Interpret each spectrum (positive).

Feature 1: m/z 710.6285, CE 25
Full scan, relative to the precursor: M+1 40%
81.070 <8> (C6H9+); 83.086 <7> (C6H11+)
95.086 <11> (C7H11+); 99.081 <14> (C6H11O+)
109.101 <7> (C8H13+); 264.268 <15> (C18H34N+)
265.272 <8>; 411.346 <63> (C25H47O4+)
437.362 <100> (C27H49O4+); 439.378 <14> (C27H51O4+)
465.395 <7> (C29H53O4+); 549.487 <19> (C35H65O4+ loss of C8H19NO2)
577.518 <64>; 633.637 <8>
-> [M+NH4]+ of TG 40:1, C43H80O6 (rule-based lipid annotation). Retention 860 s.

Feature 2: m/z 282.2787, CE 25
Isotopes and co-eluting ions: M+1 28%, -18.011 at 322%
81.070 <3> (C6H9+); 83.086 <4> (C6H11+ loss of C12H25NO)
95.086 <3> (C7H11+ loss of C11H25NO); 97.101 <3> (C7H13+ loss of C11H23NO)
109.101 <2> (C8H13+ loss of C10H23NO); 111.117 <2> (C8H15+ loss of C10H21NO)
121.101 <2> (C9H13+ loss of C9H23NO); 135.117 <3> (C10H15+ loss of C8H21NO)
149.132 <2> (C11H17+ loss of C7H19NO); 247.242 <7> (C18H31+ loss of H2O + NH3)
252.266 <4>; 264.268 <5>
265.252 <5>; 282.278 <100> (precursor)
-> Composition C18H36NO+; not identified further. Retention 861 s.

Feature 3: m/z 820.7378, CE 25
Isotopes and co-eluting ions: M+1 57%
85.102 <5> (C6H13+); 95.086 <5> (C7H11+)
102.128 <100>; 184.073 <25> (C9H12O4+•)
523.470 <6>; 547.471 <11> (C35H63O4+)
549.486 <5>; 563.498 <6>
575.505 <10> (C37H67O4+)
-> Composition C51H98NO6+; not identified further. Retention 861 s.

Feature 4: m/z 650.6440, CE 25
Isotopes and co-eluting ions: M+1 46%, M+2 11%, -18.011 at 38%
252.268 <10>; 264.268 <100>
282.278 <14>; 614.622 <5>
632.634 <15> (C42H82NO2+ loss of H2O)
-> [M+H]+ of Cer 18:1;O2/24:0, C42H83NO3 (rule-based lipid annotation). Retention 862 s.

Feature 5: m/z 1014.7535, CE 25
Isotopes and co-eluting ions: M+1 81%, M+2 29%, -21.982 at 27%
79.055 <49> (C6H7+); 81.070 <45> (C6H9+)
91.055 <80> (C7H7+); 93.070 <56> (C7H9+)
95.086 <43> (C7H11+); 105.070 <44> (C8H9+)
117.070 <49> (C9H9+); 119.086 <52> (C9H11+)
131.085 <64> (C10H11+); 145.101 <44> (C11H13+)
201.163 <40> (C15H21+); 385.273 <49>
669.487 <100> (C45H65O4+); 695.503 <66> (C47H67O4+)
-> Composition C67H100NO6+; not identified further. Retention 863 s.

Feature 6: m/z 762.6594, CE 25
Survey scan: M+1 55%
81.070 <21> (C6H9+); 95.086 <21> (C7H11+)
109.101 <12> (C8H13+); 121.101 <9> (C9H13+)
123.117 <8> (C9H15+); 155.143 <14> (C10H19O+)
263.236 <12> (C18H31O+); 463.377 <34> (C29H51O4+)
465.393 <100> (C29H53O4+); 491.409 <76> (C31H55O4+)
519.439 <18>; 545.455 <15> (C35H61O4+)
573.487 <69> (C37H65O4+ loss of C10H23NO2); 601.518 <27> (C39H69O4+ loss of C8H19NO2)
-> Level 3: TG 44:3 | C47H84O6 | [M+NH4]+. Retention 864 s.

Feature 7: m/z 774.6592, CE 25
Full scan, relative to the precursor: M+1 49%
81.070 <32> (C6H9+); 95.086 <37> (C7H11+)
109.101 <21> (C8H13+); 121.101 <16> (C9H13+)
123.117 <17> (C9H15+); 184.073 <75>
475.379 <17> (C30H51O4+); 477.395 <44> (C30H53O4+)
529.426 <24> (C34H57O4+); 545.451 <17>
547.470 <61>; 573.487 <14> (C37H65O4+)
575.502 <100>; 601.516 <20>
-> [M+NH4]+ of TG 45:4, C48H84O6 (rule-based lipid annotation). Retention 867 s.

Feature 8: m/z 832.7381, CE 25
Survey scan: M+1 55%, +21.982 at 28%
81.070 <4> (C6H9+); 86.097 <4>
88.112 <8> (C5H14N+); 95.086 <6> (C7H11+)
184.073 <100>; 313.273 <5>
339.288 <8>; 517.423 <5>
549.486 <6>; 575.501 <30>
603.534 <27> (C39H71O4+)
-> Lipid: TG 49:3 (C52H94O6, [M+NH4]+). Retention 868 s.

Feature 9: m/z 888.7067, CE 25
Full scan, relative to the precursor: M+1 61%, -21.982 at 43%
79.055 <41> (C6H7+); 81.070 <70> (C6H9+)
91.055 <52> (C7H7+); 93.070 <52> (C7H9+)
95.086 <70> (C7H11+); 105.070 <36> (C8H9+)
109.101 <45> (C8H13+); 119.086 <50> (C9H11+)
121.101 <45> (C9H13+); 131.085 <47> (C10H11+)
133.101 <39> (C10H13+); 285.243 <71> (C17H33O3+)
543.440 <100> (C35H59O4+); 569.455 <79> (C37H61O4+)
-> Level 3: TG 54:10 | C57H90O6 | [M+NH4]+. Retention 869 s.

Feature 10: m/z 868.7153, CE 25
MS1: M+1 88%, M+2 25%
79.054 <57> (C6H7+); 81.070 <94> (C6H9+)
93.070 <63> (C7H9+); 95.086 <92> (C7H11+)
109.101 <65> (C8H13+); 121.101 <51> (C9H13+)
184.073 <58> (C9H12O4+•); 197.080 <100>
540.408 <72>; 549.478 <51>
551.499 <53>; 575.496 <56>
618.455 <58>; 646.484 <63> (C35H69NO7P+)
-> Precursor ion composition C51H99NO7P+; no structure assigned. Retention 872 s.

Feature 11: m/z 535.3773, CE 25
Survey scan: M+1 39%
81.070 <5> (C6H9+); 95.086 <7> (C7H11+)
107.086 <5> (C8H11+); 109.101 <7> (C8H13+)
121.101 <5> (C9H13+); 147.116 <5> (C11H15+)
149.132 <6> (C11H17+); 161.132 <6> (C12H17+)
163.148 <5> (C12H19+); 175.148 <4> (C13H19+)
197.081 <100> (C10H13O4+); 215.179 <4>
237.111 <5>; 535.378 <32> (precursor)
-> Best ion formula, uncertain: C35H51O4+. Retention 873 s.

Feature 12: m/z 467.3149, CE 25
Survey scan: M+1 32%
81.070 <4> (C6H9+); 95.086 <7> (C7H11+)
107.086 <5> (C8H11+); 109.101 <7> (C8H13+)
121.101 <5> (C9H13+); 147.117 <4> (C11H15+)
149.132 <6> (C11H17+); 161.132 <4> (C12H17+)
181.085 <5>; 197.080 <100> (C10H13O4+)
215.179 <6>; 217.195 <6> (C16H25+)
237.112 <7> (C13H17O4+); 467.314 <31> (precursor)
-> Best ion formula, uncertain: C30H43O4+. Retention 873 s.

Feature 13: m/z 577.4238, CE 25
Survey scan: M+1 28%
81.070 <7> (C6H9+); 95.086 <11> (C7H11+)
109.101 <8> (C8H13+); 121.101 <6> (C9H13+)
123.117 <5> (C9H15+); 135.117 <6> (C10H15+)
149.132 <7> (C11H17+); 163.148 <5> (C12H19+)
197.080 <100> (C10H13O4+); 577.422 <28> (precursor)
-> Composition C38H57O4+; not identified further. Likely class: Prenol lipids. Retention 873 s.

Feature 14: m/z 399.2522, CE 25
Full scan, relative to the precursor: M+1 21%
81.070 <7> (C6H9+); 95.086 <8> (C7H11+)
107.086 <7> (C8H11+); 109.101 <7> (C8H13+)
149.132 <9> (C11H17+); 181.086 <7> (C10H13O3+)
189.164 <7> (C14H21+); 197.080 <100> (C10H13O4+)
215.180 <7> (C16H23+ loss of C9H12O4); 237.112 <7>
353.248 <7> (C24H33O2+ loss of CH2O2); 367.227 <18> (C24H31O3+ loss of CH4O)
381.241 <16>; 399.252 <43> (precursor)
-> Composition C25H35O4+; not identified further. Retention 874 s.

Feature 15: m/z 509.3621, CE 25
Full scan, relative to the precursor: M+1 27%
95.086 <8> (C7H11+); 109.101 <7> (C8H13+)
121.101 <5> (C9H13+); 135.117 <4> (C10H15+)
149.132 <7> (C11H17+); 177.164 <5> (C13H21+)
197.080 <100> (C10H13O4+); 237.112 <5> (C13H17O4+)
509.361 <26> (precursor)
-> Best ion formula, uncertain: C33H49O4+. Retention 874 s.

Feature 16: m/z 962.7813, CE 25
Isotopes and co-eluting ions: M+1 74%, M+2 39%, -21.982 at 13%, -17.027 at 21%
81.070 <29>; 83.086 <11>
91.054 <10> (C7H7+); 93.070 <13> (C7H9+)
95.086 <25> (C7H11+); 107.086 <10> (C8H11+)
109.101 <15> (C8H13+); 121.101 <16> (C9H13+)
135.117 <13> (C10H15+); 309.221 <11>
339.288 <11>; 601.518 <100> (C39H69O4+)
663.498 <12> (C43H67O5+); 665.512 <10>
-> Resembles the [M+NH4]+ spectrum of TG 58:9 (m/z 946.7858); the precursor differs by +O. 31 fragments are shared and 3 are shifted. Formula C61H100O7, [M+NH4]+. Treat the relationship as a lead only. Retention 875 s.

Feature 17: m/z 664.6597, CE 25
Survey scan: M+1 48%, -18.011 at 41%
252.268 <10> (C17H34N+); 264.268 <100>
278.284 <4>; 282.278 <15>
496.268 <7>; 552.330 <5>
628.639 <4> (C43H82NO+ loss of 2 H2O); 646.649 <14> (C43H84NO2+ loss of H2O)
-> Head-group and chain ions give ceramide: Cer 18:1;O2/25:0, C43H85NO3, [M+H]+. Retention 876 s.

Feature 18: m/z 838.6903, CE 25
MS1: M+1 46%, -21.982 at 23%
81.070 <46> (C6H9+); 93.070 <28> (C7H9+)
95.086 <54> (C7H11+); 109.101 <29> (C8H13+)
121.101 <32> (C9H13+); 135.117 <26> (C10H15+)
493.424 <100> (C31H57O4+); 541.424 <51> (C35H57O4+)
543.439 <23>; 567.440 <36> (C37H59O4+)
571.471 <32> (C37H63O4+); 573.487 <42> (C37H65O4+)
599.502 <57> (C39H67O4+); 621.487 <23> (C41H65O4+)
-> Level 3: TG 50:7 | C53H88O6 | [M+NH4]+. Retention 878 s.

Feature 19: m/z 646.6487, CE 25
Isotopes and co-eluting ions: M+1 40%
252.268 <10> (C17H34N+); 264.268 <100>
282.278 <16>; 646.649 <11> (precursor)
-> Cer 18:1;O2/25:0, C43H85NO3, [M+H-H2O]+; ceramide by its class-specific fragments. Double-bond positions are not determined. Retention 878 s.

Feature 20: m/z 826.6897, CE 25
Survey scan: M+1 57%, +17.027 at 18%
81.070 <29> (C6H9+); 93.070 <12> (C7H9+)
95.086 <32> (C7H11+); 109.101 <20> (C8H13+)
121.101 <14> (C9H13+); 123.117 <12> (C9H15+)
135.117 <12> (C10H15+); 263.236 <14>
337.273 <13>; 529.424 <87> (C34H57O4+)
531.440 <22> (C34H59O4+); 533.457 <11> (C34H61O4+)
597.487 <32> (C39H65O4+); 599.503 <100> (C39H67O4+)
-> [M+NH4]+ of TG 49:6, C52H88O6 (rule-based lipid annotation). Retention 879 s.

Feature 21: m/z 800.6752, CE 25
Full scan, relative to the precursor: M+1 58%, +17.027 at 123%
81.070 <72> (C6H9+); 93.070 <33> (C7H9+)
95.086 <77> (C7H11+); 109.101 <48> (C8H13+)
121.101 <51> (C9H13+); 123.117 <31> (C9H15+)
135.117 <31> (C10H15+); 184.073 <73>
503.409 <85> (C32H55O4+); 529.424 <48> (C34H57O4+)
533.456 <100> (C34H61O4+); 561.486 <45>
573.487 <99> (C37H65O4+); 575.502 <91> (C37H67O4+)
-> triacylglycerol; TG 47:5; C50H86O6; [M+NH4]+. Sum composition; the individual chains are not resolved. Retention 879 s.

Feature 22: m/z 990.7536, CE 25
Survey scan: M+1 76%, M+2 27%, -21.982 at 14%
79.055 <36> (C6H7+); 81.070 <40> (C6H9+)
91.055 <52> (C7H7+); 93.070 <49> (C7H9+)
95.086 <35> (C7H11+); 105.070 <33> (C8H9+)
107.086 <30> (C8H11+); 117.070 <27> (C9H9+)
119.086 <38> (C9H11+); 121.101 <30> (C9H13+)
131.085 <40> (C10H11+); 133.101 <28> (C10H13+)
145.101 <27> (C11H13+); 645.487 <100>
-> Composition C63H101NNaO6+; not identified further. Another ion of the same compound would help confirm this. Retention 879 s.

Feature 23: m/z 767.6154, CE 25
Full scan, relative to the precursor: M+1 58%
95.086 <2> (C7H11+); 102.128 <2>
485.360 <1> (C29H50NaO4+); 487.375 <2> (C29H52NaO4+)
489.391 <3> (C29H54NaO4+); 511.375 <4> (C31H52NaO4+)
513.391 <1> (C31H54NaO4+); 539.406 <2> (C33H56NaO4+)
567.438 <2> (C35H60NaO4+); 575.502 <2>
595.468 <2>; 597.485 <3> (C37H66NaO4+ loss of C10H18O2)
626.520 <3>; 767.614 <100> (precursor)
-> Best ion formula, uncertain: C47H84NaO6+. Retention 880 s.

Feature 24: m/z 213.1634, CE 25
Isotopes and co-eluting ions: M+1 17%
81.070 <2> (C6H9+ loss of C10H12); 93.070 <5> (C7H9+ loss of C9H12)
105.070 <2> (C8H9+ loss of C8H12); 107.086 <2> (C8H11+ loss of C8H10)
119.086 <4> (C9H11+ loss of C7H10); 121.101 <2> (C9H13+ loss of C7H8)
133.101 <4> (C10H13+ loss of C6H8); 143.085 <9> (C11H11+ loss of C5H10)
145.101 <2> (C11H13+ loss of C5H8); 157.101 <30> (C12H13+ loss of C4H8)
171.116 <15> (C13H15+ loss of C3H6); 185.132 <4> (C14H17+ loss of C2H4)
198.140 <3>; 213.163 <100> (precursor)
-> Composition C16H21+; not identified further. Retention 881 s.

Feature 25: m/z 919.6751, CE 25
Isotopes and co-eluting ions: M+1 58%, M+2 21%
81.070 <3> (C6H9+); 93.070 <2> (C7H9+)
95.086 <3> (C7H11+); 109.101 <2> (C8H13+)
339.288 <2> (C19H40NaO3+); 351.228 <2>
569.456 <4>; 591.437 <9>
602.520 <3>; 639.426 <5>
647.503 <3>; 669.485 <10> (C43H66NaO4+)
884.776 <2>; 919.684 <100> (precursor)
-> Best ion formula, uncertain: C59H92NaO6+. Retention 881 s.

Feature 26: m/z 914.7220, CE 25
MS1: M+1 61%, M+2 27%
79.055 <19> (C6H7+); 81.070 <43> (C6H9+)
91.055 <23> (C7H7+); 93.070 <26> (C7H9+)
95.086 <34> (C7H11+); 107.086 <19> (C8H11+)
109.101 <21> (C8H13+); 119.086 <19> (C9H11+)
121.101 <22> (C9H13+); 131.085 <18> (C10H11+)
337.273 <17> (C21H37O3+); 569.455 <100> (C37H61O4+)
617.447 <20> (C40H59NO4+•); 647.503 <72> (C43H67O4+)
-> Ion C59H96NO6+, likely [M+NH4]+ of C59H92O6; structure open. Likely class: Glycerolipids. Retention 882 s.

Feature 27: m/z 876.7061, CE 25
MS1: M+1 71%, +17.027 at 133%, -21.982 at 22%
81.070 <35> (C6H9+); 83.086 <14> (C6H11+)
93.070 <14> (C7H9+); 95.086 <38> (C7H11+)
97.101 <14> (C7H13+); 109.101 <23> (C8H13+)
121.101 <19> (C9H13+); 123.117 <14> (C9H15+)
531.440 <56> (C34H59O4+); 575.502 <70> (C37H67O4+)
577.517 <92>; 579.532 <74>
603.534 <100> (C39H71O4+); 647.504 <23> (C43H67O4+)
-> Lipid: TG 53:9 (C56H90O6, [M+NH4]+). Retention 882 s.

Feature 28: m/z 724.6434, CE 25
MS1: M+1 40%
81.070 <12> (C6H9+); 85.102 <10> (C6H13+)
95.086 <22> (C7H11+); 109.101 <13> (C8H13+)
113.096 <13> (C7H13O+); 127.112 <10> (C8H15O+)
425.362 <74> (C26H49O4+); 439.379 <13> (C27H51O4+)
451.378 <100> (C28H51O4+); 453.393 <16> (C28H53O4+)
465.393 <27>; 549.485 <16>
563.503 <35> (C36H67O4+ loss of C8H19NO2); 577.518 <58> (C37H69O4+ loss of C7H17NO2)
-> [M+NH4]+ of TG 41:1, C44H82O6 (rule-based lipid annotation). Retention 882 s.

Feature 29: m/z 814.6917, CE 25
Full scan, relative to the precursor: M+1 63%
81.070 <27> (C6H9+); 95.086 <29> (C7H11+)
109.101 <21> (C8H13+); 121.101 <15> (C9H13+)
123.117 <12> (C9H15+); 135.117 <12> (C10H15+)
263.236 <12> (C18H31O+); 337.273 <15>
517.424 <100> (C33H57O4+); 519.440 <61> (C33H59O4+)
545.456 <16> (C35H61O4+); 571.471 <14> (C37H63O4+)
597.487 <50> (C39H65O4+); 599.503 <42> (C39H67O4+)
-> [M+NH4]+ of TG 48:5, C51H88O6 (rule-based lipid annotation). Retention 883 s.

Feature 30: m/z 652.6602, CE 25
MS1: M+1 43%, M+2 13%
266.284 <12>; 284.294 <25> (C18H38NO+)
302.305 <8>; 368.388 <13> (C24H50NO+)
616.637 <6>; 634.649 <100> (C42H84NO2+ loss of H2O)
652.658 <8> (precursor)
-> Cer 42:0;O2, C42H85NO3, [M+H]+ (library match). Retention 883 s.

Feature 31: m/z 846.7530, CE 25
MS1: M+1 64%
102.128 <100>; 184.073 <4>
549.488 <6> (C35H65O4+); 573.488 <7> (C37H65O4+)
575.502 <7>
-> Composition C53H100NO6+; not identified further. Retention 884 s.

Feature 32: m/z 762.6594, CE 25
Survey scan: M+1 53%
81.070 <10> (C6H9+); 83.086 <6> (C6H11+)
95.086 <13> (C7H11+); 109.101 <8> (C8H13+)
123.117 <5> (C9H15+); 135.117 <12> (C10H15+)
239.236 <5>; 263.236 <8>
465.393 <43> (C29H53O4+); 489.393 <57> (C31H53O4+)
575.502 <100> (C37H67O4+ loss of C10H21NO2)
-> [M+NH4]+ of TG 44:3, C47H84O6 (rule-based lipid annotation). Only the total of carbons and double bonds is known. Retention 885 s.

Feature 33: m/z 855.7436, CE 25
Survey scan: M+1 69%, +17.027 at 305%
81.070 <24> (C6H9+); 95.086 <29> (C7H11+)
109.101 <21> (C8H13+); 121.101 <16> (C9H13+)
135.117 <16> (C10H15+); 149.132 <15> (C11H17+)
243.210 <16>; 261.221 <42>
313.272 <21>; 525.466 <21> (C36H61O2+)
543.476 <18> (C36H63O3+); 573.489 <24> (C37H65O4+)
577.517 <29>; 599.502 <100> (C39H67O4+)
-> Ion C55H99O6+, likely [M+H]+ of C55H98O6; structure open. Retention 886 s.

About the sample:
Mass spectrometer: Thermo Q Exactive Plus Orbitrap
Method: positive mode, reversed phase C18
Run type: pooled QC
Sample: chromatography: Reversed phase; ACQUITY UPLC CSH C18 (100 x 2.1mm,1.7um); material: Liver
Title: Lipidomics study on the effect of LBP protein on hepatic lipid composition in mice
